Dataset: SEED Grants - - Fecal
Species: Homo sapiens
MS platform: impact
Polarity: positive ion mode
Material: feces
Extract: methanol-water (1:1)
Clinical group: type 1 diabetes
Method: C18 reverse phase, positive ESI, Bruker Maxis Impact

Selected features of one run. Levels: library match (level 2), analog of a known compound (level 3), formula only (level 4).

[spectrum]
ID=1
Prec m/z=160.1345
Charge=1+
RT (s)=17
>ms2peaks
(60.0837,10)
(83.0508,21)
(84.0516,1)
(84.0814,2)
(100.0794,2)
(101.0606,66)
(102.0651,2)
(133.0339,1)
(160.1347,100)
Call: Ion formula C8H18NO2+; adduct and structure open. (p = 1.00).
Peak assignments: 160.1347 = C8H18NO2+ (precursor); 101.0606 = C5H9O2+ (loss of C3H9N); 83.0508 = C5H7O+ (loss of C3H11NO)

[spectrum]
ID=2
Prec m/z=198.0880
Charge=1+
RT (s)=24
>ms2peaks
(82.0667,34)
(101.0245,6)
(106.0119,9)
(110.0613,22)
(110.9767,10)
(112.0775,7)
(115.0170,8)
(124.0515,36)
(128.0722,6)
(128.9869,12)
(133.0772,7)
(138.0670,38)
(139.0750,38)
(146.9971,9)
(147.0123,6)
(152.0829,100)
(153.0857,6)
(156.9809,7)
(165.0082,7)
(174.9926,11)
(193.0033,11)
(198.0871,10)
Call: Ion C8H12N3O3+, likely [M+H]+ of C8H11N3O3; structure open. (p = 0.87).
Possible structures for C8H11N3O3 [M+H]+ (probability): 3-(2-amino-4-methyl-6-oxo-1H-pyrimidin-5-yl)propanoic acid, Cc1nc(N)[nH]c(=O)c1CCC(=O)O (0.11); something else (0.89)
Peak assignments: 198.0871 = C8H12N3O3+ (precursor); 152.0829 = C7H10N3O+ (loss of CH2O2); 138.0670 = C6H8N3O+ (loss of C2H4O2); 128.0722 = C6H10NO2+ (loss of C2H2N2O); 124.0515 = C5H6N3O+ (loss of C3H6O2); 112.0775 = C6H10NO+ (loss of C2H2N2O2); 110.0613 = C6H8NO+ (loss of C2H4N2O2); 101.0245 = C4H5O3+ (loss of C4H7N3); 82.0667 = C5H8N+ (loss of C3H4N2O3)

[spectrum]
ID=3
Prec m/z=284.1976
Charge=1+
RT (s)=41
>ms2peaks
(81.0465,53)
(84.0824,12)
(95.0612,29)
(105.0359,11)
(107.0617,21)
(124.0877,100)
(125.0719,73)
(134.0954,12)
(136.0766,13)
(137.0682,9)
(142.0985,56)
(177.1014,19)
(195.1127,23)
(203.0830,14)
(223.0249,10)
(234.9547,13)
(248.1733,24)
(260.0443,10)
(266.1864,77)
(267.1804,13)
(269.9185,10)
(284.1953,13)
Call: Ion C14H26N3O3+, likely [M+H]+ of C14H25N3O3; structure open. (p = 0.92).
Possible structures for C14H25N3O3 [M+H]+ (probability): CCCCCC(O)CC(=O)NC(CO)Cc1cnc[nH]1 (in silico) (0.07); CCC(O)CCCCC(=O)NC(CO)Cc1cnc[nH]1 (in silico) (0.03); O=C(CCCCCCCO)NC(CO)Cc1cnc[nH]1 (in silico) (0.03); something else (0.87)
Peak assignments: 284.1953 = C14H26N3O3+ (precursor); 266.1864 = C14H24N3O2+ (loss of H2O); 195.1127 = C10H15N2O2+ (loss of C4H11NO); 142.0985 = C6H12N3O+ (loss of C8H14O2); 136.0766 = C8H10NO+ (loss of C6H16N2O2); 125.0719 = C6H9N2O+ (loss of C8H17NO2); 124.0877 = C6H10N3+ (loss of C8H16O3); 107.0617 = C6H7N2+ (loss of C8H19NO3); 95.0612 = C5H7N2+ (loss of C9H19NO3); 84.0824 = C5H10N+

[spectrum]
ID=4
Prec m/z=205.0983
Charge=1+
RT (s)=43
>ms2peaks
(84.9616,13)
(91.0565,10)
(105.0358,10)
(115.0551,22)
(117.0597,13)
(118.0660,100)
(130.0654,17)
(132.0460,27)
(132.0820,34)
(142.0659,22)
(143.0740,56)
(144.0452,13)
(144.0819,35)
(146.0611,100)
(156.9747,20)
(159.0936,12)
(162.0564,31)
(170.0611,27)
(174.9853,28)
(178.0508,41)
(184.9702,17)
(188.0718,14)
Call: Ion C11H13N2O2+, likely [M+H]+ of C11H12N2O2; structure open. (p = 0.78).
Possible structures for C11H12N2O2 [M+H]+ (probability): Tryptophan, NC(Cc1c[nH]c2ccccc12)C(=O)O (0.21); something else (0.79)
Peak assignments: 188.0718 = C11H10NO2+ (loss of NH3); 170.0611 = C11H8NO+ (loss of H2O + NH3); 162.0564 = C9H8NO2+ (loss of C2H5N); 159.0936 = C10H11N2+ (loss of CH2O2); 146.0611 = C9H8NO+ (loss of C2H5NO); 144.0819 = C10H10N+ (loss of CH3NO2); 144.0452 = C9H6NO+ (loss of C2H7NO); 143.0740 = C10H9N+•; 142.0659 = C10H8N+ (loss of CH5NO2); 132.0820 = C9H10N+ (loss of C2H3NO2); 132.0460 = C8H6NO+ (loss of C3H7NO); 130.0654 = C9H8N+ (loss of C2H5NO2); 118.0660 = C8H8N+ (loss of C3H5NO2); 115.0551 = C9H7+ (loss of C2H6N2O2)

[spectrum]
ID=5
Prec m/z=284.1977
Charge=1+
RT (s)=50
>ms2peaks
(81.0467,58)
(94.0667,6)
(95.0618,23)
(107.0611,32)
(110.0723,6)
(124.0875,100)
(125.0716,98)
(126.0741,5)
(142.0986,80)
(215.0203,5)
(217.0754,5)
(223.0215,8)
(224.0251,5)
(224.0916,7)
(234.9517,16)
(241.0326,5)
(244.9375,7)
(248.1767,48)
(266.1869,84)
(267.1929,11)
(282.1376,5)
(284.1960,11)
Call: Ion C14H26N3O3+, likely [M+H]+ of C14H25N3O3; structure open. (p = 0.96).
Possible structures for C14H25N3O3 [M+H]+ (probability): CCCCCC(O)CC(=O)NC(CO)Cc1cnc[nH]1 (in silico) (0.07); CCC(O)CCCCC(=O)NC(CO)Cc1cnc[nH]1 (in silico) (0.03); O=C(CCCCCCCO)NC(CO)Cc1cnc[nH]1 (in silico) (0.03); something else (0.87)
Peak assignments: 284.1960 = C14H26N3O3+ (precursor); 266.1869 = C14H24N3O2+ (loss of H2O); 248.1767 = C14H22N3O+ (loss of 2 H2O); 142.0986 = C6H12N3O+ (loss of C8H14O2); 125.0716 = C6H9N2O+ (loss of C8H17NO2); 124.0875 = C6H10N3+ (loss of C8H16O3); 110.0723 = C5H8N3+ (loss of C9H18O3); 107.0611 = C6H7N2+ (loss of C8H19NO3); 95.0618 = C5H7N2+ (loss of C9H19NO3); 94.0667 = C6H8N+ (loss of C8H18N2O3)

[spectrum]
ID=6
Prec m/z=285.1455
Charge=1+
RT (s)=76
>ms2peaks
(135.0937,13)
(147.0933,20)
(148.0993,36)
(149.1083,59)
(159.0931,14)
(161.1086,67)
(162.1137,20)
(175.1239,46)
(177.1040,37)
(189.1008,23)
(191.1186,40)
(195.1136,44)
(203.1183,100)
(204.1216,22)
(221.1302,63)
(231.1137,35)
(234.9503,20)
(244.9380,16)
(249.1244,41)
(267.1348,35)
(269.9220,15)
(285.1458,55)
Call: Ion C13H21N2O5+, likely [M+H]+ of C13H20N2O5; structure open. (p = 0.91).
Peak assignments: 285.1458 = C13H21N2O5+ (precursor); 267.1348 = C13H19N2O4+ (loss of H2O); 249.1244 = C13H17N2O3+ (loss of 2 H2O); 231.1137 = C13H15N2O2+ (loss of 3 H2O); 221.1302 = C12H17N2O2+ (loss of CH2O2 + H2O); 203.1183 = C12H15N2O+ (loss of CH6O4); 195.1136 = C10H15N2O2+ (loss of C3H6O3); 191.1186 = C11H15N2O+ (loss of C2H6O4); 177.1040 = C10H13N2O+ (loss of C3H8O4); 175.1239 = C11H15N2+ (loss of C2H6O5); 161.1086 = C10H13N2+ (loss of C3H8O5); 159.0931 = C10H11N2+ (loss of C3H10O5); 149.1083 = C9H13N2+ (loss of C4H8O5); 148.0993 = C9H12N2+•; 147.0933 = C9H11N2+ (loss of C4H10O5)

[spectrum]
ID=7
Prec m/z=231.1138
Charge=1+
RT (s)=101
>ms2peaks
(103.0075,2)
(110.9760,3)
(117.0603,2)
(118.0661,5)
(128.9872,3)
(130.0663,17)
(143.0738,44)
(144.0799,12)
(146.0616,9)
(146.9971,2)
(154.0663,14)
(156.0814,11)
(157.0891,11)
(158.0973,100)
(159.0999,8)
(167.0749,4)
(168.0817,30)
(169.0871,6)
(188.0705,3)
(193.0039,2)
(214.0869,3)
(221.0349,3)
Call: [M+H]+, C13H14N2O2, CC1NC(C(=O)O)Cc2c1[nH]c1ccccc21, Tetrahydroharman-3-carboxylic acid [level 2].
Peak assignments: 214.0869 = C13H12NO2+ (loss of NH3); 188.0705 = C11H10NO2+ (loss of C2H5N); 168.0817 = C12H10N+ (loss of CH5NO2); 158.0973 = C11H12N+ (loss of C2H3NO2); 157.0891 = C11H11N+•; 156.0814 = C11H10N+ (loss of C2H5NO2); 154.0663 = C11H8N+ (loss of C2H7NO2); 146.0616 = C9H8NO+ (loss of C4H7NO); 143.0738 = C10H9N+•; 130.0663 = C9H8N+ indolylmethyl (quinolinium); 118.0661 = C8H8N+ (loss of C5H7NO2)

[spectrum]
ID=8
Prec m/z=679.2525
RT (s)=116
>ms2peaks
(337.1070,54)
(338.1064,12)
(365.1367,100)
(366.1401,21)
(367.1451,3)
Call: No confident match or formula.

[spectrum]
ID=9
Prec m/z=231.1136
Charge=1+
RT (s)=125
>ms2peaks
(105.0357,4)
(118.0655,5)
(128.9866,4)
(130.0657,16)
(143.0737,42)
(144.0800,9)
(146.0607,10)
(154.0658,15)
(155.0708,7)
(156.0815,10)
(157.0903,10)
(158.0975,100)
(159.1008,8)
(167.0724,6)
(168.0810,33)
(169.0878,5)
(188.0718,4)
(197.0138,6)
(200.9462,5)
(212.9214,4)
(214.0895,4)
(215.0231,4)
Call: [M+H]+, C13H14N2O2, CC1NC(C(=O)O)Cc2c1[nH]c1ccccc21, Tetrahydroharman-3-carboxylic acid [level 2] No standard was run, so an isomer is possible.
Peak assignments: 188.0718 = C11H10NO2+ (loss of C2H5N); 168.0810 = C12H10N+ (loss of CH5NO2); 158.0975 = C11H12N+ (loss of C2H3NO2); 157.0903 = C11H11N+•; 156.0815 = C11H10N+ (loss of C2H5NO2); 154.0658 = C11H8N+ (loss of C2H7NO2); 146.0607 = C9H8NO+ (loss of C4H7NO); 143.0737 = C10H9N+•; 130.0657 = C9H8N+ indolylmethyl (quinolinium); 118.0655 = C8H8N+ (loss of C5H7NO2)

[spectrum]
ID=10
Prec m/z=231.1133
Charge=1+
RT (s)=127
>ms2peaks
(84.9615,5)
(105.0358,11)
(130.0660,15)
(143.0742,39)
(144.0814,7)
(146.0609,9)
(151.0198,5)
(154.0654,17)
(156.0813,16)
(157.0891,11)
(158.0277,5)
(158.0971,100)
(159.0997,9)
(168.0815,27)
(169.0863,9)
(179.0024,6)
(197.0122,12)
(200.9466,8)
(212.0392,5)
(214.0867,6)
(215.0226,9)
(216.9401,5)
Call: Tentative: Tetrahydroharman-3-carboxylic acid (C13H14N2O2, [M+H]+), CC1NC(C(=O)O)Cc2c1[nH]c1ccccc21, or a close isomer.
Peak assignments: 214.0867 = C13H12NO2+ (loss of NH3); 168.0815 = C12H10N+ (loss of CH5NO2); 158.0971 = C11H12N+ (loss of C2H3NO2); 157.0891 = C11H11N+•; 156.0813 = C11H10N+ (loss of C2H5NO2); 154.0654 = C11H8N+ (loss of C2H7NO2); 146.0609 = C9H8NO+ (loss of C4H7NO); 144.0814 = C10H10N+ (loss of C3H5NO2); 143.0742 = C10H9N+•; 130.0660 = C9H8N+ (loss of C4H7NO2)

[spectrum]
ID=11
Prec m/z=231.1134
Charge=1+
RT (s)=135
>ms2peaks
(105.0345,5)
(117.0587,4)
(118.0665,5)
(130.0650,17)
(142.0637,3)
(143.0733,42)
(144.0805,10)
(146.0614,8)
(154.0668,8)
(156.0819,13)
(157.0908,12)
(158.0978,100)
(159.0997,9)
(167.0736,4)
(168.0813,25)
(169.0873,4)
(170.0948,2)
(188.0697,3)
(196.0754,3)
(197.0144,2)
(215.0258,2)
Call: [M+H]+ of Tetrahydroharman-3-carboxylic acid (C13H14N2O2); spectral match. C1c2c([nH]c3ccccc23)C(C)NC1C(=O)O.
Peak assignments: 196.0754 = C13H10NO+ (loss of H2O + NH3); 168.0813 = C12H10N+ (loss of CH5NO2); 158.0978 = C11H12N+ (loss of C2H3NO2); 156.0819 = C11H10N+ (loss of C2H5NO2); 154.0668 = C11H8N+ (loss of C2H7NO2); 146.0614 = C9H8NO+ (loss of C4H7NO); 144.0805 = C10H10N+ (loss of C3H5NO2); 143.0733 = C10H9N+•; 130.0650 = C9H8N+ indolylmethyl (quinolinium); 118.0665 = C8H8N+ (loss of C5H7NO2)

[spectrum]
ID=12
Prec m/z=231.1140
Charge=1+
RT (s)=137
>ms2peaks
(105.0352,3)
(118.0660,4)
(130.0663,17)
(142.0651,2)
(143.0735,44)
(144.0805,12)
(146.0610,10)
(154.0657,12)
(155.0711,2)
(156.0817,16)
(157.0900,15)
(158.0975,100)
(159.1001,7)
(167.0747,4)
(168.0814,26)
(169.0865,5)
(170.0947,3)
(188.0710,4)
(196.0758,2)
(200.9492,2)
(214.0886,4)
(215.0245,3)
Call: Putatively Tetrahydroharman-3-carboxylic acid (C13H14N2O2, [M+H]+): CC1NC(C(=O)O)Cc2c1[nH]c1ccccc21.
Peak assignments: 214.0886 = C13H12NO2+ (loss of NH3); 196.0758 = C13H10NO+ (loss of H2O + NH3); 188.0710 = C11H10NO2+ (loss of C2H5N); 168.0814 = C12H10N+ (loss of CH5NO2); 158.0975 = C11H12N+ (loss of C2H3NO2); 157.0900 = C11H11N+•; 156.0817 = C11H10N+ (loss of C2H5NO2); 154.0657 = C11H8N+ (loss of C2H7NO2); 146.0610 = C9H8NO+ (loss of C4H7NO); 144.0805 = C10H10N+ (loss of C3H5NO2); 143.0735 = C10H9N+•; 142.0651 = C10H8N+ (loss of C3H7NO2); 130.0663 = C9H8N+ indolylmethyl (quinolinium); 118.0660 = C8H8N+ (loss of C5H7NO2)
